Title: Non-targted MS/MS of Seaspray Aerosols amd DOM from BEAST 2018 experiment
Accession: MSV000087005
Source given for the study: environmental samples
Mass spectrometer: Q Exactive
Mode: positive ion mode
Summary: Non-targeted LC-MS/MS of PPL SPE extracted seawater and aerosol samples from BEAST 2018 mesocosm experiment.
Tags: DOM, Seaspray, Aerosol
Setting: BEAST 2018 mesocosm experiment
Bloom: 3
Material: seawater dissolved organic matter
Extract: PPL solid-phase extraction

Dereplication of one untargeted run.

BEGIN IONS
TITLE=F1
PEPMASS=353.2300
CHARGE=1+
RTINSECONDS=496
89.059 9
107.085 4
109.101 46 C8H13+
121.064 8 C8H9O+
127.111 100 C8H15O+
133.085 5
147.079 4
161.095 5 C11H13O+
165.090 5 C10H13O2+
173.095 4 C12H13O+
187.111 7 C13H15O+
229.158 6
273.183 4
335.220 19 C20H31O4+
END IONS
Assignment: The ion is C20H33O5+. Estimated probability 1.00.

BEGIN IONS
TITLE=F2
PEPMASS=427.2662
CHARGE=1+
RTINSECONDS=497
89.059 44 C4H9O2+
93.069 22 C7H9+
97.064 38 C6H9O+
97.101 35 C7H13+
99.043 32 C5H7O2+
111.116 23 C8H15+
121.064 100 C8H9O+
121.100 28 C9H13+
139.111 75 C9H15O+
157.121 33 C9H17O2+
165.090 77 C10H13O2+
183.137 38 C11H19O2+
271.152 31 C14H23O5+
409.256 84 C23H37O6+
END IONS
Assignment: The ion is C23H39O7+. Estimated probability 0.99.

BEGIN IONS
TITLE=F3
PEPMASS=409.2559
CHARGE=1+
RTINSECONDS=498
87.044 18 C4H7O2+
89.059 47
93.069 29 C7H9+
97.101 26 C7H13+
99.043 54 C5H7O2+
121.064 71 C8H9O+
121.100 27 C9H13+
139.111 24 C9H15O+
147.079 20 C10H11O+
165.054 19 C9H9O3+
165.090 40 C10H13O2+
183.137 27 C11H19O2+
391.248 20
409.258 100 C23H37O6+ (precursor)
END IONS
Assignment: Best ion formula, uncertain: C23H37O6+. Estimated probability 0.84. Co-elutes with F2, which gives this ion as a fragment: possibly formed in the source.

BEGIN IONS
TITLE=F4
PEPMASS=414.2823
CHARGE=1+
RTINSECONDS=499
89.059 9
109.101 36 C8H13+
121.064 6 C8H9O+
127.111 100 C8H15O+
133.085 5
165.090 3
187.111 3
229.157 6
271.152 4 C14H23O5+
273.183 5
291.194 5
335.219 2
379.246 16 C22H35O5+
397.256 6 C22H37O6+
END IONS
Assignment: Ion C22H40NO6+, likely [M+NH4]+ of C22H36O6; structure open. Estimated probability 0.99.

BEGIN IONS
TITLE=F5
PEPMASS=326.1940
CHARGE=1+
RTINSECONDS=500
97.064 7 C6H9O+
97.101 9 C7H13+
111.116 10 C8H15+
121.100 7 C9H13+
139.111 30 C9H15O+
157.121 63 C9H17O2+
159.080 8 C11H11O+
165.054 7 C9H9O3+
179.033 18 C9H7O4+
217.085 5
233.116 5 C14H17O3+
233.152 6 C15H21O2+
273.147 25 C17H21O3+
291.157 100 C17H23O4+
END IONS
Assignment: The ion is C17H28NO5+. Estimated probability 0.99.

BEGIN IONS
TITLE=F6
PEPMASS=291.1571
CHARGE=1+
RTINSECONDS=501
97.101 21 C7H13+
121.028 8 C7H5O2+
159.079 22 C11H11O+
161.059 15 C10H9O2+
165.054 23 C9H9O3+
179.033 100 C9H7O4+
179.068 8
207.064 9 C11H11O4+
217.085 11 C13H13O3+
221.079 10 C12H13O4+
227.142 8 C16H19O+
233.116 12 C14H17O3+
273.147 34 C17H21O3+
291.157 72 C17H23O4+ (precursor)
END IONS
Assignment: The ion is C17H23O4+. Estimated probability 0.98. Co-elutes with F5, which gives this ion as a fragment: possibly formed in the source.

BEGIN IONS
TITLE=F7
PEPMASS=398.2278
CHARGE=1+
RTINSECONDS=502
83.085 10 C6H11+
89.059 16 C4H9O2+
95.085 12 C7H11+
109.101 20 C8H13+
111.080 9 C7H11O+
121.064 10 C8H9O+
129.090 15 C7H13O2+
133.085 13 C6H13O3+
137.095 27 C9H13O+
137.132 12 C10H17+
149.023 15 C8H5O3+
253.141 12 C14H21O4+
257.210 100 C15H29O3+
363.215 61
END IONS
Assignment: Fragments are those of a lysophosphatidylethanolamine. Mass fits LPE 12:0, C17H36NO7P, as [M+H]+.

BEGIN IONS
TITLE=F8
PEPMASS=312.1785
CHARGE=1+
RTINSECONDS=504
83.085 5 C6H11+
111.080 3
117.054 4 C5H9O3+
129.090 12 C7H13O2+
157.121 4 C9H17O2+
161.059 4 C10H9O2+
179.069 6 C10H11O3+
193.048 20
193.084 6 C11H13O3+
199.110 3
217.121 16 C14H17O2+
235.131 3
277.142 100 C16H21O4+
295.152 3
END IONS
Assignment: Ion C16H26NO5+, likely [M+NH4]+ of C16H22O5; structure open. Estimated probability 0.98.

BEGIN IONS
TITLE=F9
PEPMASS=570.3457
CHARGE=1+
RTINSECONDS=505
86.096 100 C5H12N+
112.111 36 C7H14N+
145.060 28 C5H9N2O3+
153.126 38 C10H17O+
163.070 53 C5H11N2O4+
183.148 57 C10H19N2O+
211.143 35 C11H19N2O2+
238.215 80 C15H28NO+
266.210 56 C16H28NO2+
287.133 31 C11H19N4O5+
400.278 34 C20H38N3O5+
481.299 27 C24H41N4O6+
542.352 30 C26H48N5O7+
552.336 36 C27H46N5O7+
END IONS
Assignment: Ion C27H48N5O8+, likely [M+H]+ of C27H47N5O8; structure open. Estimated probability 1.00.

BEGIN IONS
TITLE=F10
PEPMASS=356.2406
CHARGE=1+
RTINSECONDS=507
89.059 18
95.048 8 C6H7O+
97.064 28 C6H9O+
97.101 30 C7H13+
111.116 52 C8H15+
121.064 44 C8H9O+
121.100 20 C9H13+
139.111 99 C9H15O+
157.121 100 C9H17O2+
165.090 45 C10H13O2+
183.100 84 C10H15O3+
183.135 9
209.079 10
321.204 87 C19H29O4+
END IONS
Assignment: The ion is C19H34NO5+. Estimated probability 0.98.

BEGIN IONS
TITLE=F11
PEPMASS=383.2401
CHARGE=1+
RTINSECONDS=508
89.059 19
97.064 17 C6H9O+
97.101 16 C7H13+
111.116 44 C8H15+
113.059 25 C6H9O2+
121.064 76 C8H9O+
121.100 22 C9H13+
139.111 100 C9H15O+
157.121 44 C9H17O2+
165.090 31 C10H13O2+
183.137 41 C11H19O2+
209.116 17 C12H17O3+
227.126 32 C12H19O4+
365.230 39 C21H33O5+
END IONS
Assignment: The ion is C21H35O6+. Estimated probability 0.98.

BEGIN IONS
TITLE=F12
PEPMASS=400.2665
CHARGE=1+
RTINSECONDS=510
89.059 15
97.064 11 C6H9O+
97.101 46 C7H13+
111.116 43 C8H15+
121.064 64 C8H9O+
121.100 13 C9H13+
133.085 11
139.111 74 C9H15O+
157.121 58 C9H17O2+
165.090 31 C10H13O2+
183.137 35 C11H19O2+
209.116 37 C12H17O3+
227.126 50 C12H19O4+
365.230 100 C21H33O5+
END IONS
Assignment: Ion C21H38NO6+, likely [M+NH4]+ of C21H34O6; structure open. Estimated probability 0.98.

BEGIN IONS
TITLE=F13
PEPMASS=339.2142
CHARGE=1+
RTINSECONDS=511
89.059 13
97.064 11 C6H9O+
97.101 10 C7H13+
111.116 53 C8H15+
121.028 23 C7H5O2+
121.064 34 C8H9O+
121.100 20 C9H13+
139.111 81 C9H15O+
157.121 61 C9H17O2+
165.090 16 C10H13O2+
183.100 18 C10H15O3+
209.079 34 C11H13O4+
303.194 16 C19H27O3+
321.204 100 C19H29O4+
END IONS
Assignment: The ion is C19H31O5+. Estimated probability 1.00.

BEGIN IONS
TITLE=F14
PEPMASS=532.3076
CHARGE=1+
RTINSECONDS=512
89.059 4 C4H9O2+
97.100 6 C7H13+
117.054 100 C5H9O3+
121.064 10 C8H9O+
129.090 6 C7H13O2+
147.043 42 C9H7O2+
149.059 5 C9H9O2+
161.080 8 C7H13O4+
231.136 31 C15H19O2+
275.162 19 C17H23O3+
319.188 8
363.214 9
497.266 25
532.308 6 C26H46NO10+ (precursor)
END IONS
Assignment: Ion C26H46NO10+, likely [M+NH4]+ of C26H42O10; structure open. Estimated probability 0.95.

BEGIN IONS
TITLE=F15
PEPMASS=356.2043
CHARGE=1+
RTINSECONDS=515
97.100 25 C7H13+
111.116 10 C8H15+
117.054 49 C5H9O3+
121.064 12 C8H9O+
129.090 18 C7H13O2+
139.111 35 C9H15O+
157.121 29 C9H17O2+
165.090 11 C10H13O2+
177.053 26 C10H9O3+
209.079 19 C11H13O4+
237.074 15
261.147 54 C16H21O3+
321.167 100 C18H25O5+
321.204 79
END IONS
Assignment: Ion C18H30NO6+, likely [M+NH4]+ of C18H26O6; structure open. Estimated probability 0.94.

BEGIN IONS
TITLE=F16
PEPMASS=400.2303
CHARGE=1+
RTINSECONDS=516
89.059 16 C4H9O2+
111.116 44 C8H15+
113.059 20 C6H9O2+
117.054 19 C5H9O3+
121.064 58 C8H9O+
139.111 100 C9H15O+
157.121 62 C9H17O2+
165.090 28 C10H13O2+
183.137 45 C11H19O2+
209.116 32 C12H17O3+
227.126 45 C12H19O4+
305.173 21 C18H25O4+
365.192 16
365.231 70
END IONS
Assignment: Ion C20H34NO7+, likely [M+NH4]+ of C20H30O7; structure open. Estimated probability 0.90.

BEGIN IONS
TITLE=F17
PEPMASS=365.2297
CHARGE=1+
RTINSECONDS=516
89.059 26
93.069 23 C7H9+
99.043 28 C5H7O2+
111.116 28 C8H15+
113.059 87 C6H9O2+
117.054 32 C5H9O3+
121.064 100 C8H9O+
121.100 24 C9H13+
139.111 88 C9H15O+
147.043 25 C9H7O2+
165.090 27 C10H13O2+
183.137 63 C11H19O2+
305.173 41 C18H25O4+
365.231 79 C21H33O5+ (precursor)
END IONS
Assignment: The ion is C21H33O5+. Estimated probability 0.99.

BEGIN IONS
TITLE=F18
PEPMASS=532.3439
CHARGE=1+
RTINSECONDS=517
89.059 58 C4H9O2+
97.064 14 C6H9O+
97.101 15 C7H13+
99.043 23 C5H7O2+
111.116 22 C8H15+
121.064 56 C8H9O+
121.100 17 C9H13+
133.085 37 C6H13O3+
139.111 54 C9H15O+
157.121 15 C9H17O2+
165.090 41 C10H13O2+
183.137 100 C11H19O2+
359.204 22 C18H31O7+
497.309 58 C27H45O8+
END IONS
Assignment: Ion C27H50NO9+, likely [M+NH4]+ of C27H46O9; structure open. Estimated probability 0.94.

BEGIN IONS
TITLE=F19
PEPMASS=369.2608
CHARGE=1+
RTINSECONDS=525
83.085 51 C6H11+
89.059 97
121.064 100 C8H9O+
125.132 20 C9H17+
133.064 29 C9H9O+
133.085 71
143.106 22 C8H15O2+
147.079 53 C10H11O+
165.090 48 C10H13O2+
175.111 20 C12H15O+
227.126 38 C12H19O4+
253.142 21 C14H21O4+
267.157 21 C15H23O4+
289.214 24 C19H29O2+
END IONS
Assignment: Ion C21H37O5+, likely [M+H]+ of C21H36O5; structure open. Estimated probability 0.99.

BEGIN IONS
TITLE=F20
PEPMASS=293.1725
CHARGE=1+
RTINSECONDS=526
93.069 5 C7H9+
121.028 36 C7H5O2+
121.064 12 C8H9O+
123.116 21 C9H15+
141.126 26 C9H17O+
147.043 75 C9H7O2+
165.054 14 C9H9O3+
205.121 16 C13H17O2+
209.079 52 C11H13O4+
227.090 20
231.136 39 C15H19O2+
249.147 12 C15H21O3+
275.162 7 C17H23O3+
293.173 100 C17H25O4+ (precursor)
END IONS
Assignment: The ion is C17H25O4+. Estimated probability 0.98.
